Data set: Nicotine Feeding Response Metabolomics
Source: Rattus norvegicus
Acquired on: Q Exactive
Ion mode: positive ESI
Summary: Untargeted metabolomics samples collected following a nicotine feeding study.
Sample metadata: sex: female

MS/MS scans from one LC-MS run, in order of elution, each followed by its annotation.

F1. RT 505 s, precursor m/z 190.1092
67.0295 [663] C3H3N2+
80.0497 [80] C5H6N+
107.0605 [283] C6H7N2+ (loss of C3H5N3)
108.0558 [95] C5H6N3+ (loss of C4H6N2)
124.0873 [75] C6H10N3+ (loss of C3H2N2)
148.0873 [296] C8H10N3+ (loss of CH2N2)
148.9963 [137]
149.0825 [1000] C7H9N4+ (loss of C2H3N)
167.0068 [147]
190.1093 [153] C9H12N5+ (precursor)
The ion is C9H12N5+. Confidence 0.99.

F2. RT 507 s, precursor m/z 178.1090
95.0604 [288] C5H7N2+ (loss of C3H5N3)
96.0557 [106] C4H6N3+ (loss of C4H6N2)
97.0761 [76] C5H9N2+ (loss of C3H3N3)
110.0715 [92] C5H8N3+ (loss of C3H4N2)
120.0558 [87] C6H6N3+ (loss of C2H6N2)
122.0715 [99] C6H8N3+ (loss of C2H4N2)
136.0874 [201] C7H10N3+ (loss of CH2N2)
137.0826 [1000] C6H9N4+ (loss of C2H3N)
161.0823 [181] C8H9N4+ (loss of NH3)
178.1092 [166] C8H12N5+ (precursor)
The ion is C8H12N5+. Confidence 1.00.

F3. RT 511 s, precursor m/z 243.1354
107.9671 [129]
120.0559 [109] C6H6N3+
161.0824 [759] C8H9N4+ (loss of C4H6N2)
179.0931 [283]
202.1093 [1000] C10H12N5+ (loss of C2H3N)
203.1129 [72]
220.1195 [881]
221.1224 [72]
226.1801 [88]
243.1355 [240] C12H15N6+ (precursor)
The ion is C12H15N6+. This ion alone may not settle the call. Confidence 0.97.
